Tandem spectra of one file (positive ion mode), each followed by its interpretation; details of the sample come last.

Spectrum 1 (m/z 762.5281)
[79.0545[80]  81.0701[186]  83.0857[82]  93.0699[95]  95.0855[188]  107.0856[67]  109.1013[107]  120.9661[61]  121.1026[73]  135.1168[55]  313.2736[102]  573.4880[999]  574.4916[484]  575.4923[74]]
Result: [M+NH4]+ of PG 34:3, C40H73O10P (rule-based lipid annotation). Retention 6.5 min.
Assigned peaks: m/z 79.0545 C6H7+; m/z 81.0701 C6H9+; m/z 83.0857 C6H11+; m/z 93.0699 C7H9+; m/z 95.0855 C7H11+; m/z 107.0856 C8H11+; m/z 109.1013 C8H13+; m/z 135.1168 C10H15+; m/z 313.2736 C19H37O3+; m/z 573.4880 C37H65O4+

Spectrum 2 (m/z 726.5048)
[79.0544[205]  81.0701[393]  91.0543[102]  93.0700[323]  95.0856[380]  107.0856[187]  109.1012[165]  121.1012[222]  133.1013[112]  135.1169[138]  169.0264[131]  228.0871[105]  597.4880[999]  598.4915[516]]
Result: Composition C38H74NNaO8P+; not identified further. This ion alone may not settle the call. Retention 6.5 min.
Assigned peaks: m/z 79.0544 C6H7+; m/z 81.0701 C6H9+; m/z 91.0543 C7H7+; m/z 93.0700 C7H9+; m/z 95.0856 C7H11+; m/z 107.0856 C8H11+; m/z 109.1012 C8H13+; m/z 121.1012 C9H13+; m/z 133.1013 C10H13+; m/z 135.1169 C10H15+; m/z 228.0871 C10H14NO5+; m/z 598.4915 C33H70NNaO4P+

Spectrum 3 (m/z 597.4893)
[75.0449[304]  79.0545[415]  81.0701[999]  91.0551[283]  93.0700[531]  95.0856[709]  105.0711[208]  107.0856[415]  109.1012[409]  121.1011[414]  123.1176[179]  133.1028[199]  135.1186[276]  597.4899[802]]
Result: Composition C39H65O4+; not identified further. Likely class: Glycerolipids. Retention 6.6 min.
Assigned peaks: m/z 75.0449 C3H7O2+; m/z 79.0545 C6H7+; m/z 81.0701 C6H9+; m/z 91.0551 C7H7+; m/z 93.0700 C7H9+; m/z 95.0856 C7H11+; m/z 105.0711 C8H9+; m/z 107.0856 C8H11+; m/z 109.1012 C8H13+; m/z 121.1011 C9H13+; m/z 123.1176 C9H15+; m/z 597.4899 C39H65O4+ (precursor)

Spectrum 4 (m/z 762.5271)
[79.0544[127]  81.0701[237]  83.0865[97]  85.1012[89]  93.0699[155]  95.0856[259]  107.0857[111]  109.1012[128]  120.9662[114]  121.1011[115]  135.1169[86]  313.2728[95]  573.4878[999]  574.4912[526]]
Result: phosphatidylglycerol (or its isomer BMP); PG 34:3; C40H73O10P; [M+NH4]+. Sum composition; the individual chains are not resolved. Retention 6.6 min.
Assigned peaks: m/z 79.0544 C6H7+; m/z 81.0701 C6H9+; m/z 83.0865 C6H11+; m/z 85.1012 C6H13+; m/z 93.0699 C7H9+; m/z 95.0856 C7H11+; m/z 107.0857 C8H11+; m/z 109.1012 C8H13+; m/z 121.1011 C9H13+; m/z 135.1169 C10H15+; m/z 313.2728 C19H37O3+; m/z 573.4878 C37H65O4+

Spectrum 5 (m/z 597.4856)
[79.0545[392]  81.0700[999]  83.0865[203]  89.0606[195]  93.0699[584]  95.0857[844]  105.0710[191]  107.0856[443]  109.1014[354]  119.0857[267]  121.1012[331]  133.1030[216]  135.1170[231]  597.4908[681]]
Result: Composition C39H65O4+; not identified further. Likely class: Glycerolipids. Retention 6.4 min.
Assigned peaks: m/z 79.0545 C6H7+; m/z 81.0700 C6H9+; m/z 83.0865 C6H11+; m/z 93.0699 C7H9+; m/z 95.0857 C7H11+; m/z 105.0710 C8H9+; m/z 107.0856 C8H11+; m/z 109.1014 C8H13+; m/z 119.0857 C9H11+; m/z 121.1012 C9H13+; m/z 135.1170 C10H15+; m/z 597.4908 C39H65O4+ (precursor)

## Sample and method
Species: Zea mays
Instrument: Q-Exactive
Preparation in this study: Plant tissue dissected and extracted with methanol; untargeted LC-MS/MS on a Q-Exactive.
Treatment: untreated control
Material: corn plant tissue
Extract: methanol
Title: Corn-Bacillus Interaction V
Tags: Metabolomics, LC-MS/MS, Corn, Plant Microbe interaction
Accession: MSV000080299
